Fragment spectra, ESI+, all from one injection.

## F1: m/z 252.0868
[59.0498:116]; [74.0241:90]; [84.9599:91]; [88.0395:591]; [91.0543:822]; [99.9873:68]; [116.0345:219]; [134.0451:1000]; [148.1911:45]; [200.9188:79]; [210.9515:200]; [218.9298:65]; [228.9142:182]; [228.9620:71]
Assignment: Peaks explained: 134.0451 C4H8NO4+, 91.0543 C7H7+, 88.0395 C3H6NO2+. C12H13NO5, [M+H]+: Phenylacetylaspartic acid or an isomer (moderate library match). O=C(O)CC(NC(=O)Cc1ccccc1)C(=O)O. (Organic acids and derivatives / Carboxylic acids and derivatives). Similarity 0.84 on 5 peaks. It comes off at 2.1 min.

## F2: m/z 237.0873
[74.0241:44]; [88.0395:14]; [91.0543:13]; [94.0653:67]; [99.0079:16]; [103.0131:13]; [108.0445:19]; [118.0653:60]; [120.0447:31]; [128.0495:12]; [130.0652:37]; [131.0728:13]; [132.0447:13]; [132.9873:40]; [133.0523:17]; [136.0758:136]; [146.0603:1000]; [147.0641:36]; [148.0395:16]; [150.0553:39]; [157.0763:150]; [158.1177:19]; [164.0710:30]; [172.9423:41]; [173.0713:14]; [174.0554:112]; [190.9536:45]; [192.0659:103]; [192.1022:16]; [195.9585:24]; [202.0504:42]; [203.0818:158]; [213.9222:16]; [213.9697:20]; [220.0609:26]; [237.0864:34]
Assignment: Fragments: 157.0763 C10H9N2+, 146.0603 C9H8NO+. Ion C11H13N2O4+, likely [M+H]+ of C11H12N2O4; structure open. (p = 0.95). It comes off at 0.5 min.
Chance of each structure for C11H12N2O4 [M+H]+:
  O=C(O)C1CC2(OO)c3ccccc3NC2N1 0.22
  NC(CC12OOC1Nc1ccccc12)C(=O)O 0.11
  Formylkynurenine, NC(CC(=O)c1ccccc1NC=O)C(=O)O 0.08
  O=C(O)C1CC2c3ccccc3N(O)C2(O)N1 0.07
  2-amino-3-[(3S)-3-hydroperoxyindol-3-yl]propanoic acid, NC(CC1(OO)C=Nc2ccccc21)C(=O)O 0.06
  other 0.46

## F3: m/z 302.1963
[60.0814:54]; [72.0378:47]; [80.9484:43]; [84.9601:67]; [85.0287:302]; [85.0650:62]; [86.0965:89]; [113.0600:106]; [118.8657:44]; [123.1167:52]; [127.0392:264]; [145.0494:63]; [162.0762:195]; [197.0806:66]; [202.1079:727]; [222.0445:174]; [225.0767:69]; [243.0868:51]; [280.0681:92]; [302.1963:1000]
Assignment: Main product ions: 202.1079 C9H16NO4+, 162.0762 C6H12NO4+, 127.0392 C6H7O3+, 85.0287 C4H5O2+. Lipid: CAR 8:1;O (C15H27NO5, [M+H]+). It comes off at 0.6 min.

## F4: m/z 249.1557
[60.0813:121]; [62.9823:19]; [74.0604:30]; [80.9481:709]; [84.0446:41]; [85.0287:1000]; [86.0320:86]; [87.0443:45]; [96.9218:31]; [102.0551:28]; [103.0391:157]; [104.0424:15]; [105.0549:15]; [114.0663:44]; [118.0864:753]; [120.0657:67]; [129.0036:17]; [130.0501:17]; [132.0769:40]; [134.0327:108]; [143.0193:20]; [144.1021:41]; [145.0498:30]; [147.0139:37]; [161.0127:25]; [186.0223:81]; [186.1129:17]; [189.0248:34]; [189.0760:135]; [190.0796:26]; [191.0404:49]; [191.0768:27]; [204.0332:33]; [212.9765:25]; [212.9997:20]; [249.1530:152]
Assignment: Composition C9H21N4O4+; not identified further. Another ion of the same compound would help confirm this. (p = 0.94). It comes off at 0.3 min.

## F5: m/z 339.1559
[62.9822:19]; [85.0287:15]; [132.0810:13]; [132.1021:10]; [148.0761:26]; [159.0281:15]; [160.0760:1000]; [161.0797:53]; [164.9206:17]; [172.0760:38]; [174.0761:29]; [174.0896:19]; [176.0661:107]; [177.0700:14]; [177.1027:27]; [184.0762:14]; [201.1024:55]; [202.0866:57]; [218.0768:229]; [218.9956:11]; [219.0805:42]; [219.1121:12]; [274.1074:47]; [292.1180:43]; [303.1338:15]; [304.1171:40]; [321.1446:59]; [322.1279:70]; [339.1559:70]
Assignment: Fragments: 322.1279 C16H20NO6+, 321.1446 C16H21N2O5+, 202.0866 C12H12NO2+, 160.0760 C10H10NO+. Ion C16H23N2O6+, likely [M+H]+ of C16H22N2O6; structure open. (p = 0.96). It comes off at 0.4 min.
Chance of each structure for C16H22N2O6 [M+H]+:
  Oc1ccc2[nH]cc(CCNCC3(O)OCC(O)C(O)C3O)c2c1 0.11
  OCC1OC(O)C(NCCc2c[nH]c3ccc(O)cc23)C(O)C1O (in silico) 0.04
  OCC1OC(NCCc2c[nH]c3ccc(O)cc23)C(O)C(O)C1O (in silico) 0.04
  other 0.81
